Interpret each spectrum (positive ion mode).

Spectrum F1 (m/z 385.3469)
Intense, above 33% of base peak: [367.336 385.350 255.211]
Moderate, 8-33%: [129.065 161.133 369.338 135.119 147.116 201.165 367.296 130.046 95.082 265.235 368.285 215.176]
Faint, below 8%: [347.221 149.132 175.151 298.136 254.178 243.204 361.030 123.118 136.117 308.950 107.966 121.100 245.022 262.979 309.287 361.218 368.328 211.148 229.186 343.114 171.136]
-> Composition C27H45O+; not identified further. Likely class: Steroids and steroid derivatives. RT 6.2 min.
Assigned peaks: 385.350 C27H45O+ (precursor); 367.336 C27H43+ loss of H2O; 255.211 C19H27+; 211.148 C16H19+; 201.165 C15H21+; 161.133 C12H17+; 149.132 C11H17+

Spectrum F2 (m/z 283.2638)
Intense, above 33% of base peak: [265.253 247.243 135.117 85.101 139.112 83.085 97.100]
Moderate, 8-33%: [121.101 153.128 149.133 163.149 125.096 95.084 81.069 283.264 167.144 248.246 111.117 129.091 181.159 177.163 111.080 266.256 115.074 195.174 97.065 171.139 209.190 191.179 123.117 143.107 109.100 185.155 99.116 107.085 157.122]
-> Composition C18H35O2+; not identified further. RT 6.3 min.
Assigned peaks: 283.264 C18H35O2+ (precursor); 265.253 C18H33O+ loss of H2O; 247.243 C18H31+ loss of 2 H2O; 209.190 C14H25O+ loss of C4H10O; 195.174 C13H23O+ loss of C5H12O; 181.159 C12H21O+; 157.122 C9H17O2+; 149.133 C11H17+; 143.107 C8H15O2+; 139.112 C9H15O+; 135.117 C10H15+; 129.091 C7H13O2+; 125.096 C8H13O+; 123.117 C9H15+; 121.101 C9H13+; 115.074 C6H11O2+; 111.117 C8H15+; 111.080 C7H11O+; 109.100 C8H13+; 107.085 C8H11+; 99.116 C7H15+; 97.100 C7H13+; 97.065 C6H9O+; 85.101 C6H13+; 83.085 C6H11+; 81.069 C6H9+

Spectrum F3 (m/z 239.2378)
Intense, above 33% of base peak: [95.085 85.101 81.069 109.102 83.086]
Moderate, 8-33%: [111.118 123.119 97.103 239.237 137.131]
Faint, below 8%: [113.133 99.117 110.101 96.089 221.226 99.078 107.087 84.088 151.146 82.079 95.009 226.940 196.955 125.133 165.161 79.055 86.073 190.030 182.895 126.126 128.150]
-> Composition C16H31O+; not identified further. Likely class: Fatty Acyls. RT 7.5 min.
Assigned peaks: 239.237 C16H31O+ (precursor); 221.226 C16H29+ loss of H2O; 113.133 C8H17+; 109.102 C8H13+; 99.117 C7H15+; 95.085 C7H11+; 85.101 C6H13+; 83.086 C6H11+; 81.069 C6H9+

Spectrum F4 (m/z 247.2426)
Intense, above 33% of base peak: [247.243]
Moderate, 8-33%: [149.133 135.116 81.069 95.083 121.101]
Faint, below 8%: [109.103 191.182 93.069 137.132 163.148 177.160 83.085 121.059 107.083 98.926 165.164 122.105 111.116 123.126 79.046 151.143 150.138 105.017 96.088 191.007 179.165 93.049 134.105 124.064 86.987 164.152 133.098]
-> Composition C18H31+; not identified further. RT 6.4 min.
Assigned peaks: 247.243 C18H31+ (precursor); 165.164 C12H21+ loss of C6H10; 163.148 C12H19+ loss of C6H12; 149.133 C11H17+ loss of C7H14; 137.132 C10H17+; 135.116 C10H15+; 121.101 C9H13+; 111.116 C8H15+; 93.069 C7H9+; 83.085 C6H11+; 81.069 C6H9+

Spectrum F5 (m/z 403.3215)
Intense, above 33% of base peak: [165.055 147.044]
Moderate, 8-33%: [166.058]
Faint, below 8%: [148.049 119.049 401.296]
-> Ion C26H43O3+, likely [M+H]+ of C26H42O3; structure open. Likely class: Cinnamic acids and derivatives. RT 8.7 min.
Candidates for C26H42O3 [M+H]+, with the chance of each: 0.17 CCCCCCCCCCCCCCCCCOC(=O)C=Cc1ccc(O)cc1 (in silico); 0.07 3-(4-heptadecan-9-yloxyphenyl)prop-2-enoic acid, CCCCCCCCC(CCCCCCCC)Oc1ccc(C=CC(=O)O)cc1; 0.03 3-[4-(3-hexylundecoxy)phenyl]prop-2-enoic acid, CCCCCCCCC(CCCCCC)CCOc1ccc(C=CC(=O)O)cc1; 0.73 not listed
Assigned peaks: 165.055 C9H9O3+; 147.044 C9H7O2+

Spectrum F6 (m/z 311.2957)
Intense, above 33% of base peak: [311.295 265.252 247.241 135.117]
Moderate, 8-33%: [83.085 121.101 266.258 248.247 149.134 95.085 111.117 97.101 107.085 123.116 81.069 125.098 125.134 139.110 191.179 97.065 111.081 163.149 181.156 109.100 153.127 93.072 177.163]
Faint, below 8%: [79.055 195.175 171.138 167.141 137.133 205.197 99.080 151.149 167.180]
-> Ion C20H39O2+, likely [M+H]+ of C20H38O2; structure open. Likely class: Fatty Acyls. RT 7.5 min.
Assigned peaks: 311.295 C20H39O2+ (precursor); 265.252 C18H33O+ loss of C2H6O; 247.241 C18H31+ loss of C2H8O2; 195.175 C13H23O+; 171.138 C10H19O2+; 167.180 C12H23+; 163.149 C12H19+; 153.127 C10H17O+; 151.149 C11H19+; 137.133 C10H17+; 135.117 C10H15+; 123.116 C9H15+; 121.101 C9H13+; 111.117 C8H15+; 111.081 C7H11O+; 107.085 C8H11+; 99.080 C6H11O+; 97.101 C7H13+; 97.065 C6H9O+; 95.085 C7H11+; 83.085 C6H11+; 81.069 C6H9+; 79.055 C6H7+

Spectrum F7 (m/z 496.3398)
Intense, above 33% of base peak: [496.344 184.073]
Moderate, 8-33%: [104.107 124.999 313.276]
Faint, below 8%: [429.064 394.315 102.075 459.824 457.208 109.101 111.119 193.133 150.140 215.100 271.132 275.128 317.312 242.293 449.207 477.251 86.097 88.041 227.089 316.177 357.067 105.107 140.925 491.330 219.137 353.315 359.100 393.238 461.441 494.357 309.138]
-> LPC 16:0, C24H50NO7P, [M+H]+; lysophosphatidylcholine by its class-specific fragments. The spectrum gives chain length, not branching or attachment site. RT 6.1 min.
Assigned peaks: 496.344 C24H51NO7P+ (precursor); 393.238 C19H38O6P+; 313.276 C22H35N+•; 219.137 C14H19O2+; 184.073 C5H15NO4P+; 124.999 C2H6O4P+; 109.101 C8H13+; 104.107 C5H14NO+; 86.097 C5H12N+

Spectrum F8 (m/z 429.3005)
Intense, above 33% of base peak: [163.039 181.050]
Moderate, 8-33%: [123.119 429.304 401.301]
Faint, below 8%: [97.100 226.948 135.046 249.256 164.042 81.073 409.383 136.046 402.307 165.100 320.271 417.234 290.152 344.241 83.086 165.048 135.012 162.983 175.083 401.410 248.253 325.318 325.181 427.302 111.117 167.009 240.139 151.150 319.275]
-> Composition C27H41O4+; not identified further. RT 7.9 min.
Assigned peaks: 249.256 C18H33+; 181.050 C9H9O4+; 163.039 C9H7O3+; 97.100 C7H13+

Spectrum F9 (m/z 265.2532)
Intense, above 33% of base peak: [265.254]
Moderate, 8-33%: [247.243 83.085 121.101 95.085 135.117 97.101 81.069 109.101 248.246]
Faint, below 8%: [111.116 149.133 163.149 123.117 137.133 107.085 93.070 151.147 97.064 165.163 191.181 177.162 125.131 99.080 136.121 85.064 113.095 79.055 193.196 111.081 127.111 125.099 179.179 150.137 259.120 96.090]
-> Composition C18H33O+; not identified further. Likely class: Fatty Acyls. RT 6.3 min.
Assigned peaks: 265.254 C18H33O+ (precursor); 247.243 C18H31+ loss of H2O; 193.196 C14H25+ loss of C4H8O; 179.179 C13H23+ loss of C5H10O; 165.163 C12H21+; 163.149 C12H19+; 151.147 C11H19+; 149.133 C11H17+; 137.133 C10H17+; 135.117 C10H15+; 127.111 C8H15O+; 123.117 C9H15+; 121.101 C9H13+; 111.116 C8H15+; 111.081 C7H11O+; 109.101 C8H13+; 107.085 C8H11+; 99.080 C6H11O+; 97.101 C7H13+; 97.064 C6H9O+; 95.085 C7H11+; 93.070 C7H9+; 85.064 C5H9O+; 83.085 C6H11+; 81.069 C6H9+; 79.055 C6H7+

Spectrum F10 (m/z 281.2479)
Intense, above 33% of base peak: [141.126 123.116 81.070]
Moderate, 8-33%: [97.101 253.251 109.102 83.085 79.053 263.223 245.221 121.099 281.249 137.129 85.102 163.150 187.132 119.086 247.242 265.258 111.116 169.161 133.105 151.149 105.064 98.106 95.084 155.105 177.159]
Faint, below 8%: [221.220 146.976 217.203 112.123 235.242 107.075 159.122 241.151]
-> Composition C18H33O2+; not identified further. RT 6.5 min.
Assigned peaks: 281.249 C18H33O2+ (precursor); 253.251 C17H33O+ loss of CO; 235.242 C17H31+ loss of CH2O2; 151.149 C11H19+; 141.126 C9H17O+; 123.116 C9H15+; 119.086 C9H11+; 111.116 C8H15+; 109.102 C8H13+; 97.101 C7H13+; 85.102 C6H13+; 83.085 C6H11+; 81.070 C6H9+; 79.053 C6H7+

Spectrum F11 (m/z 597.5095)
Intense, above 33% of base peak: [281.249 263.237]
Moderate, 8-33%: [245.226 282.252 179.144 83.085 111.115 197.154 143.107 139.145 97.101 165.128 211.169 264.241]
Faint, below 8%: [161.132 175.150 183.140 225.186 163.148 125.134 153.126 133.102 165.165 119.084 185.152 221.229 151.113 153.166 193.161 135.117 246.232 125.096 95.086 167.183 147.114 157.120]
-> Composition C36H69O6+; not identified further. Likely class: Fatty Acyls. RT 6.0 min.
Assigned peaks: 281.249 C18H33O2+; 263.237 C18H31O+; 245.226 C18H29+; 225.186 C14H25O2+; 211.169 C13H23O2+; 197.154 C12H21O2+; 179.144 C12H19O+; 165.128 C11H17O+; 163.148 C12H19+; 161.132 C12H17+; 153.126 C10H17O+; 143.107 C8H15O2+; 135.117 C10H15+; 133.102 C10H13+; 125.096 C8H13O+; 97.101 C7H13+; 95.086 C7H11+; 83.085 C6H11+

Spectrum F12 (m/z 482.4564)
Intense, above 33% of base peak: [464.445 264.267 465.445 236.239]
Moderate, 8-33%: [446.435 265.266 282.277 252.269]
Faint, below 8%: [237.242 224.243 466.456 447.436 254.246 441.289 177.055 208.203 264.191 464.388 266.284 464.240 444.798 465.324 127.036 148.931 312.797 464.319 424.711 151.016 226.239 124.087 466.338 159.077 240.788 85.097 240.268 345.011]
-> Lipid: Cer 30:1;O2 (C30H59NO3, [M+H]+). Only the total of carbons and double bonds is known. RT 8.7 min.
Assigned peaks: 464.445 C30H58NO2+ loss of H2O; 446.435 C30H56NO+ loss of 2 H2O; 282.277 C18H36NO+; 266.284 C18H36N+; 264.267 C18H34N+; 254.246 C16H32NO+; 252.269 C17H34N+

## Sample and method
Source: Homo sapiens
Mass spectrometer: impact
Time: day 18
Extract: ethanol-water (9:1)
Material: feces
Clinical group: healthy
Method: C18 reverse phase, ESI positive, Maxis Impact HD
Project: Malawi Legume Study
